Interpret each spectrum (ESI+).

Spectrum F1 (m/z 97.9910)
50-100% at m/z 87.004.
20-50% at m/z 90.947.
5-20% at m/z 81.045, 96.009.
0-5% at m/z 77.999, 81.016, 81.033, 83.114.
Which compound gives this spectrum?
Unknown. tR 250 s.

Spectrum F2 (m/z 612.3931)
50-100% at m/z 85.028 [C4H5O2+], 95.085 [C7H11+], 97.101 [C7H13+], 109.028 [C6H5O2+], 145.049 [C6H9O4+], 397.294.
20-50% at m/z 81.034 [C5H5O+], 81.070 [C6H9+], 83.085 [C6H11+], 97.028 [C5H5O2+], 109.101 [C8H13+], 123.117 [C9H15+], 127.039 [C6H7O3+], 235.242 [C17H31+], 253.253 [C17H33O+], 415.304 [C23H43O6+].
5-20% at m/z 85.101 [C6H13+], 89.059 [C4H9O2+], 99.044 [C5H7O2+], 111.117 [C8H15+], 133.085 [C6H13O3+], 137.132 [C10H17+], 271.263 [C17H35O2+], 331.054, 485.316.
0-5% at m/z 220.816, 220.968, 225.184 [C14H25O2+].
Identity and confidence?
C29H58NO12+; most likely C29H54O12 as [M+NH4]+. No structure assigned. Confidence 0.99. tR 303 s.

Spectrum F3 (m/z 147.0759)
50-100% at m/z 87.019 [C2H3N2O2+], 115.050 [C4H7N2O2+].
20-50% at m/z 84.044 [C4H6NO+], 84.081, 104.045, 130.024.
5-20% at m/z 85.040 [C3H5N2O+], 86.060 [C4H8NO+], 90.055 [C3H8NO2+], 97.039 [C4H5N2O+], 101.016, 119.049, 130.049 [C5H8NO3+], 130.086, 147.076 [C5H11N2O3+ (precursor)].
0-5% at m/z 87.044 [C4H7O2+], 87.063, 88.047, 91.054, 101.071, 102.055, 103.054, 104.070, 105.074, 120.081, 123.964, 129.066.
What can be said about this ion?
C5H11N2O3+; most likely C5H10N2O3 as [M+H]+. No structure assigned. Confidence 0.94. tR 22 s.

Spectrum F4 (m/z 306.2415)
50-100% at m/z 177.091 [C11H13O2+], 306.242 [C19H32NO2+ (precursor)].
5-20% at m/z 130.159 [C8H20N+].
0-5% at m/z 100.076, 113.059, 135.044, 156.138 [C9H18NO+], 264.196.
What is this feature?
Ion formula C19H32NO2+; adduct and structure open. Confidence 0.99. tR 305 s.

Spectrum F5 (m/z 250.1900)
50-100% at m/z 102.091 [C5H12NO+], 116.107 [C6H14NO+], 123.117 [C9H15+], 250.190 [C14H24N3O+ (precursor)].
5-20% at m/z 76.076 [C3H10NO+], 81.070 [C6H9+], 84.081 [C5H10N+], 143.130, 200.145.
0-5% at m/z 85.065, 86.060, 93.086, 95.085, 96.081, 112.075, 120.081, 124.120, 127.086, 128.107 [C7H14NO+], 129.102, 136.075, 137.071, 139.086, 142.122, 147.043, 151.086, 153.102, 165.102, 191.117, 205.097, 208.109, 220.145, 232.109, 232.144, 233.128, 233.164.
What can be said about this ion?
C14H24N3O+ fits the precursor and fragments; [M+H]+ of C14H23N3O. Structure not assigned. tR 109 s.

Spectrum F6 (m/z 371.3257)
50-100% at m/z 90.055 [C3H8NO2+], 328.320 [C20H42NO2+].
20-50% at m/z 87.055 [C3H7N2O+].
5-20% at m/z 88.039 [C3H6NO2+], 115.050 [C4H7N2O2+], 115.086 [C5H11N2O+], 154.077, 309.278 [C20H37O2+].
0-5% at m/z 81.070, 83.086, 85.101, 93.070, 95.085, 97.101, 109.101, 116.034, 121.101, 133.060, 135.116, 143.081, 216.945, 247.242, 265.251.
What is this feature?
Ion formula C21H43N2O3+; adduct and structure open. Confidence 0.96. tR 409 s.

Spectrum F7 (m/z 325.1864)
50-100% at m/z 129.102 [C6H13N2O+].
20-50% at m/z 197.091 [C9H13N2O3+].
5-20% at m/z 98.060 [C5H8NO+], 126.055 [C6H8NO2+], 169.097 [C8H13N2O2+], 179.081 [C9H11N2O2+], 210.123 [C10H16N3O2+], 226.155 [C11H20N3O2+], 254.113 [C11H16N3O4+], 307.175 [C15H23N4O3+].
0-5% at m/z 84.081, 86.060, 86.096, 110.071, 112.075, 115.086, 120.080, 127.086, 153.102, 155.081, 169.133, 197.128, 236.102, 325.187 [C15H25N4O4+ (precursor)].
Annotation?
C15H25N4O4+; most likely C15H24N4O4 as [M+H]+. No structure assigned. Confidence 0.90. tR 87 s.
Candidates for C15H24N4O4 [M+H]+, with the chance of each: CC(NC(=O)C1CCCN1C=O)C(=O)NCC(=O)N1CCCC1 (in silico): 0.16; something else: 0.84

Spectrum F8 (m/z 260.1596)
50-100% at m/z 86.096 [C5H12N+], 132.102 [C6H14NO2+], 143.118 [C7H15N2O+], 189.123 [C8H17N2O3+].
20-50% at m/z 101.071 [C4H9N2O+], 129.065 [C5H9N2O2+].
5-20% at m/z 129.102 [C6H13N2O+], 171.112 [C8H15N2O2+], 215.139 [C10H19N2O3+].
0-5% at m/z 86.060, 104.053, 113.071, 120.081 [C8H10N+], 127.086, 169.133, 197.128, 215.121, 242.150, 243.113, 260.156.
Annotation?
C11H22N3O4+; most likely C11H21N3O4 as [M+H]+. No structure assigned. Confidence 1.00. tR 53 s.
Candidates for C11H21N3O4 [M+H]+, with the chance of each: Ala-Gly-Leu, CC(C)CC(NC(=O)CNC(=O)C(C)N)C(=O)O: 0.45; Ala-Gly-Ile, CCC(C)C(NC(=O)CNC(=O)C(C)N)C(=O)O: 0.07; something else: 0.48

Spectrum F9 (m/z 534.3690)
50-100% at m/z 377.187 [C21H30O4P+], 433.249 [C25H38O4P+].
20-50% at m/z 265.061 [C13H14O4P+], 321.124 [C17H22O4P+], 489.312 [C29H46O4P+].
0-5% at m/z 81.990, 86.047.
What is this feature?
C31H53NO4P+ fits the precursor and fragments; [M+H]+ of C31H52NO4P. Structure not assigned. tR 444 s.

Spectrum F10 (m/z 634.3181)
50-100% at m/z 86.060 [C4H8NO+], 86.096 [C5H12N+], 120.080 [C8H10N+], 171.076 [C7H11N2O3+].
20-50% at m/z 110.071 [C5H8N3+], 115.086 [C5H11N2O+], 127.086 [C6H11N2O+], 143.081 [C6H11N2O2+], 155.081 [C7H11N2O2+], 212.139 [C10H18N3O2+].
5-20% at m/z 84.044 [C4H6NO+], 84.081 [C5H10N+], 101.071 [C4H9N2O+], 113.071 [C5H9N2O+], 116.070 [C5H10NO2+], 129.102 [C6H13N2O+], 132.065 [C5H10NO3+], 141.102 [C7H13N2O+], 143.118 [C7H15N2O+], 157.097 [C7H13N2O2+], 165.102 [C9H13N2O+], 169.133 [C9H17N2O+], 173.092 [C7H13N2O3+], 177.100, 183.148 [C10H19N2O+], 188.103 [C7H14N3O3+], 189.086 [C7H13N2O4+], 198.124 [C9H16N3O2+], 211.145, 226.118 [C10H16N3O3+], 229.117, 256.129, 270.145, 283.139 [C12H19N4O4+], 285.155 [C12H21N4O4+], 318.144.
Identity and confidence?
Ion formula C29H44N7O9+; adduct and structure open. Confidence 0.99. tR 139 s.

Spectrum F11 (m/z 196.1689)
50-100% at m/z 112.075 [C6H10NO+].
20-50% at m/z 123.116 [C9H15+], 151.148 [C11H19+], 196.169 [C12H22NO+ (precursor)].
5-20% at m/z 81.070 [C6H9+], 83.086 [C6H11+], 84.081 [C5H10N+], 94.065 [C6H8N+], 95.049 [C6H7O+], 95.085 [C7H11+], 97.101 [C7H13+], 109.101 [C8H13+], 113.963, 125.964, 131.974, 149.961, 172.977.
0-5% at m/z 97.065, 109.064, 113.083, 118.943, 119.951, 121.101 [C9H13+], 122.104, 126.091, 131.951, 131.996, 140.106, 140.951, 142.967, 143.975, 150.007, 178.085, 178.123, 178.159, 179.142 [C12H19O+].
What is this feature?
Ion formula probably C12H22NO+. Confidence 0.81. tR 178 s.

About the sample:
Sample origin: Homo sapiens
Mass spectrometer: Q Exactive
Preparation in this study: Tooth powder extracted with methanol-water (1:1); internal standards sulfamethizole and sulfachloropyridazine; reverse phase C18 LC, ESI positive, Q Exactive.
Material: tooth powder
Method: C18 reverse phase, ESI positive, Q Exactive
Clinical group: no disease reported
Extract: methanol-water (1:1)
Dataset: phase2 1000 teeth
Tags: Teeth, Stains
Repository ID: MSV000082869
